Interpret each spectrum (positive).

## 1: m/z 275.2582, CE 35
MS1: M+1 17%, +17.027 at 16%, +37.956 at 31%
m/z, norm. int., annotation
176.876, 914, 
161.796, 12, 
136.941, 19, 
117.091, 42, C6H13O2+
94.930, 231, 
85.102, 342, C6H13+
83.086, 21, 
71.086, 436, C5H11+
69.070, 37, 
59.050, 999, C3H7O+
57.070, 460, C4H9+
57.034, 20, 
55.054, 19, 
Annotation: C16H35O3+; most likely C16H34O3 as [M+H]+. No structure assigned. RT = 7.1 min.
Possible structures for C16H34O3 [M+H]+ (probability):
  1-(1-decoxypropan-2-yloxy)propan-2-ol, CCCCCCCCCCOCC(C)OCC(C)O, p=0.11
  CC(C)CCCC(C)CCOCC(C)OCC(C)O (in silico), p=0.08
  not listed, p=0.81

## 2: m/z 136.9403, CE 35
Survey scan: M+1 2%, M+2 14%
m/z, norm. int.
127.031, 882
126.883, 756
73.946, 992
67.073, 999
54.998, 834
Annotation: No annotation. RT = 7.2 min

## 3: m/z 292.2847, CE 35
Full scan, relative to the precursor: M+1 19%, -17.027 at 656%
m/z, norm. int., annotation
240.284, 16, 
176.876, 28, 
149.023, 18, 
135.102, 70, C6H15O3+
126.830, 14, 
124.113, 15, 
117.091, 145, C6H13O2+
102.855, 14, 
99.117, 22, 
85.102, 441, C6H13+
83.086, 29, 
72.941, 16, 
71.086, 440, C5H11+
69.070, 34, 
59.050, 999, C3H7O+
57.070, 463, C4H9+
57.034, 26, 
Annotation: C16H38NO3+; most likely C16H34O3 as [M+NH4]+. No structure assigned. RT = 7.0 min

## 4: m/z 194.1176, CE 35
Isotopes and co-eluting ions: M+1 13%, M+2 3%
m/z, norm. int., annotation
194.118, 770, C11H16NO2+ (precursor)
152.926, 95, 
136.109, 103, 
135.044, 999, C8H7O2+ (C3H9N lost)
134.928, 97, 
107.050, 494, C7H7O+ (C4H9NO lost)
60.053, 98, 
59.049, 315, C3H7O+
58.065, 313, C3H8N+
Annotation: The ion is C11H16NO2+. RT = 7.0 min.
Possible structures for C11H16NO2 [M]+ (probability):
  (4-carboxyphenyl)methyl-trimethylazanium, C[N+](C)(C)Cc1ccc(C(=O)O)cc1, p=0.33
  not listed, p=0.67

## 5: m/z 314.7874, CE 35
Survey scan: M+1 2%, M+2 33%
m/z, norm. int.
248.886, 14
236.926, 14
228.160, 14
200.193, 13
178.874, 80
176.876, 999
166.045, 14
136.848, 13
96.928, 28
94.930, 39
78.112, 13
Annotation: No confident match or formula. RT = 7.1 min

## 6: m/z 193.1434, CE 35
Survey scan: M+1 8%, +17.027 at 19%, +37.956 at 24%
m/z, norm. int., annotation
120.140, 42, 
107.089, 36, 
59.049, 999, C3H7O+
57.034, 44, C3H5O+
Annotation: The ion is C9H21O4+. RT = 7.0 min.
Possible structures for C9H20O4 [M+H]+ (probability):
  2-[2-(2-hydroxypropoxy)propoxy]propan-1-ol, CC(O)COC(C)COC(C)CO, p=0.30
  3-[3-(3-hydroxypropoxy)propoxy]propan-1-ol, OCCCOCCCOCCCO, p=0.10
  CC(CO)OCCCOCCCO (in silico), p=0.03
  not listed, p=0.57

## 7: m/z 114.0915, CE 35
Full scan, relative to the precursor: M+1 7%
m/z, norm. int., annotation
114.092, 999, C6H12NO+ (precursor)
97.065, 27, C6H9O+ (NH3 lost)
96.081, 80, C6H10N+ (H2O lost)
95.049, 10, 
79.055, 140, C6H7+ (H2O + NH3 lost)
72.081, 10, C4H10N+ (C2H2O lost)
71.086, 7, C5H11+ (HNCO lost)
71.049, 9, C4H7O+ (C2H5N lost)
70.065, 9, C4H8N+ (C2H4O lost)
69.070, 140, C5H9+ (CH3NO lost)
68.050, 19, C4H6N+ (C2H6O lost)
67.054, 26, C5H7+ (CH5NO lost)
59.068, 6, 
55.055, 54, C4H7+ (C2H5NO lost)
55.018, 29, C3H3O+ (C3H9N lost)
Annotation: The ion is C6H12NO+. RT = 7.1 min

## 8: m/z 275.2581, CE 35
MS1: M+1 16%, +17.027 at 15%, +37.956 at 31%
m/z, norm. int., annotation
265.230, 11, 
187.154, 10, 
176.933, 12, 
176.876, 410, 
136.940, 13, 
131.045, 12, 
117.091, 49, C6H13O2+
97.101, 12, 
95.093, 12, 
94.930, 639, 
85.102, 343, C6H13+
78.956, 24, 
71.086, 456, C5H11+
69.070, 29, 
59.049, 999, C3H7O+
57.070, 437, C4H9+
57.034, 18, 
55.054, 19, 
Annotation: C16H35O3+; most likely C16H34O3 as [M+H]+. No structure assigned. RT = 7.2 min.
Possible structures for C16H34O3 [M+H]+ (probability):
  1-(1-decoxypropan-2-yloxy)propan-2-ol, CCCCCCCCCCOCC(C)OCC(C)O, p=0.17
  2-(2-decoxypropoxy)propan-1-ol, CCCCCCCCCCOC(C)COC(C)CO, p=0.04
  not listed, p=0.79

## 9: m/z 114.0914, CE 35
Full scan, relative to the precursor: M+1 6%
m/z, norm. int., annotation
114.092, 999, C6H12NO+ (precursor)
97.065, 19, C6H9O+ (NH3 lost)
96.081, 87, C6H10N+ (H2O lost)
95.898, 6, 
95.050, 12, 
86.097, 15, C5H12N+ (CO lost)
84.081, 6, C5H10N+ (CH2O lost)
79.055, 145, C6H7+ (H2O + NH3 lost)
77.039, 9, 
72.081, 17, C4H10N+ (C2H2O lost)
71.086, 6, C5H11+ (HNCO lost)
71.049, 7, C4H7O+ (C2H5N lost)
69.070, 129, C5H9+ (CH3NO lost)
68.050, 15, C4H6N+ (C2H6O lost)
67.054, 18, C5H7+ (CH5NO lost)
58.912, 6, 
55.055, 55, C4H7+ (C2H5NO lost)
55.018, 15, C3H3O+ (C3H9N lost)
Annotation: The ion is C6H12NO+. RT = 7.2 min

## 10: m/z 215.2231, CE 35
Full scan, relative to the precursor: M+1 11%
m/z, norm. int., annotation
215.224, 81, C11H27N4+ (precursor)
141.139, 38, 
129.139, 133, C7H17N2+ (C4H10N2 lost)
127.123, 90, C7H15N2+ (C4H12N2 lost)
112.112, 121, C7H14N+
110.097, 45, C7H12N+
108.905, 39, 
84.081, 999, C5H10N+
72.081, 50, C4H10N+
65.066, 37, 
58.065, 45, C3H8N+
Annotation: C11H27N4+; most likely C11H26N4 as [M+H]+. No structure assigned. RT = 7.1 min.
Possible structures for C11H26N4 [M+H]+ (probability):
  C=NCCCNCCCCNCCCN, p=0.23
  1,4,8,12-tetrazacyclopentadecane, C1CNCCCNCCNCCCNC1, p=0.06
  1,4,7,11-tetrazacyclopentadecane, C1CCNCCNCCNCCCNC1, p=0.04
  not listed, p=0.67

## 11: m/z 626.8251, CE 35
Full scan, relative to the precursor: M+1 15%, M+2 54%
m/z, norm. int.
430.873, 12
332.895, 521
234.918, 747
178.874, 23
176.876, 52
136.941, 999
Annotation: Unassigned. RT = 7.2 min

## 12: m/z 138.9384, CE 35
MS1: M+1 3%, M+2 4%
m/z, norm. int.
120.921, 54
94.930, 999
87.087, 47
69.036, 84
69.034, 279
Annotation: No confident match or formula. RT = 7.2 min

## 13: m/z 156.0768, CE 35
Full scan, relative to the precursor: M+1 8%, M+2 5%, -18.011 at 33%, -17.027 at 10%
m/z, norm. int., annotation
156.077, 59, C6H10N3O2+ (precursor)
114.092, 128, 
110.072, 999, C5H8N3+ histidine immonium
95.061, 79, C5H7N2+ (CH3NO2 lost)
93.045, 130, C5H5N2+ (CH5NO2 lost)
83.061, 194, C4H7N2+ (*Cc1cnc[nH]1)
81.045, 60, C4H5N2+ (*Cc1cnc[nH]1)
58.064, 61, 
57.950, 59, 
Annotation: Putatively histidine (C6H9N3O2, [M+H]+): n1c[nH]c(CC(N)C(=O)O)c1. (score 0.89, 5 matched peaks). RT = 7.0 min

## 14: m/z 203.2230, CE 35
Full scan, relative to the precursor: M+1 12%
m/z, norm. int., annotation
203.224, 76, C10H27N4+ (precursor)
129.139, 606, C7H17N2+ (*CCCCNCCCN)
112.113, 999, 
84.081, 452, C5H10N+
72.081, 79, C4H10N+
58.065, 129, C3H8N+
Annotation: Putatively Spermine (C10H26N4, [M+H]+): C(N)CCNCCCCNCCCN. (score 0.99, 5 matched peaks). RT = 7.1 min

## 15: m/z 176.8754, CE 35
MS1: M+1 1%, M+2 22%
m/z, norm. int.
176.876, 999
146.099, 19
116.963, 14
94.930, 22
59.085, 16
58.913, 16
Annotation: Unassigned. RT = 7.2 min

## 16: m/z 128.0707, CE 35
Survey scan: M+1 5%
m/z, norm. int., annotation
128.071, 403, C6H10NO2+ (precursor)
85.084, 186, 
84.081, 557, C5H10N+ (CO2 lost)
82.066, 999, C5H8N+ (CH2O2 lost)
57.899, 123, 
56.039, 128, 
55.055, 843, C4H7+ (C2H3NO2 lost)
50.025, 119, 
Annotation: The ion is C6H10NO2+. Possibly formed in the source. RT = 7.0 min

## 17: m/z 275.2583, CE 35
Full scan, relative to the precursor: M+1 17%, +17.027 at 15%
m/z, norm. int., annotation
187.942, 13, 
176.876, 22, 
160.100, 15, 
135.102, 21, 
124.985, 13, 
117.091, 67, C6H13O2+
109.141, 12, 
97.101, 21, 
88.885, 17, 
85.102, 540, C6H13+
83.086, 35, 
80.096, 14, 
77.069, 12, 
71.086, 610, C5H11+
69.070, 44, C5H9+
59.050, 999, C3H7O+
57.070, 313, C4H9+
55.054, 14, 
Annotation: C16H35O3+; most likely C16H34O3 as [M+H]+. No structure assigned. RT = 7.0 min.
Possible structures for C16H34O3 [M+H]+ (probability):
  1-(1-decoxypropan-2-yloxy)propan-2-ol, CCCCCCCCCCOCC(C)OCC(C)O, p=0.11
  CC(C)CCCC(C)CCOCC(C)OCC(C)O (in silico), p=0.08
  not listed, p=0.81

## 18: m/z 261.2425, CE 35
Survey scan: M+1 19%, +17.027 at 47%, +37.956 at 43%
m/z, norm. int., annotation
255.189, 39, 
193.209, 32, 
176.876, 65, 
162.900, 34, 
160.901, 78, 
103.076, 367, C5H11O2+
94.930, 38, 
85.102, 195, C6H13+
71.086, 263, C5H11+
59.050, 999, C3H7O+
57.070, 324, C4H9+
Annotation: C15H33O3+; most likely C15H32O3 as [M+H]+. No structure assigned. Class: Organooxygen compounds. RT = 7.1 min.
Possible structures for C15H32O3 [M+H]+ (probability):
  1-[2-(2-methoxyethoxy)ethoxy]decane, CCCCCCCCCCOCCOCCOC, p=0.45
  not listed, p=0.55

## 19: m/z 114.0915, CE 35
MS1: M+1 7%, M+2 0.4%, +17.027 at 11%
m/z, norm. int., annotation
114.092, 999, C6H12NO+ (precursor)
97.065, 21, C6H9O+ (NH3 lost)
96.081, 72, C6H10N+ (H2O lost)
95.050, 17, 
86.097, 13, C5H12N+ (CO lost)
81.057, 7, 
80.039, 5, 
79.055, 130, C6H7+ (H2O + NH3 lost)
77.039, 6, 
72.081, 20, C4H10N+ (C2H2O lost)
71.049, 9, C4H7O+ (C2H5N lost)
70.065, 7, C4H8N+ (C2H4O lost)
69.070, 113, C5H9+ (CH3NO lost)
68.050, 15, C4H6N+ (C2H6O lost)
67.054, 24, C5H7+ (CH5NO lost)
55.054, 12, C4H7+ (C2H5NO lost)
55.018, 11, C3H3O+ (C3H9N lost)
Annotation: The ion is C6H12NO+. RT = 7.0 min

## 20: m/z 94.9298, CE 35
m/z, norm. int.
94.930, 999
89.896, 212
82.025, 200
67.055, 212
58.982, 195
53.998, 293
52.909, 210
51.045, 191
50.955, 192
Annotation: No confident match or formula. RT = 7.0 min

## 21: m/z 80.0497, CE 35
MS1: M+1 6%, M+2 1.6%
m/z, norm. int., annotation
80.050, 999, C5H6N+ (precursor)
66.003, 6, 
63.998, 8, 
53.039, 78, C4H5+ (HCN lost)
Annotation: The ion is C5H6N+. RT = 7.0 min

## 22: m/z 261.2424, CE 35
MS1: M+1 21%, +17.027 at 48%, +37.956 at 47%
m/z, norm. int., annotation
195.852, 33, 
176.876, 126, 
160.902, 41, 
148.131, 39, 
121.051, 37, 
118.966, 35, 
112.103, 32, 
103.076, 362, C5H11O2+
94.930, 111, 
85.102, 190, C6H13+
71.957, 38, 
71.086, 320, C5H11+
59.049, 999, C3H7O+
57.070, 429, C4H9+
Annotation: C15H33O3+; most likely C15H32O3 as [M+H]+. No structure assigned. Class: Organooxygen compounds. RT = 7.2 min.
Possible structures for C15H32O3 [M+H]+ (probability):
  1-[2-(2-methoxyethoxy)ethoxy]decane, CCCCCCCCCCOCCOCCOC, p=0.45
  not listed, p=0.55

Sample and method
Source: Vibrio cholerae
Acquired on: Thermo Fusion Orbitrap
Sample metadata: material: bacterial cells; strain: N16961 background; genotype: wild type; method: hilic pos; sample source: Bacterial origin
Dataset: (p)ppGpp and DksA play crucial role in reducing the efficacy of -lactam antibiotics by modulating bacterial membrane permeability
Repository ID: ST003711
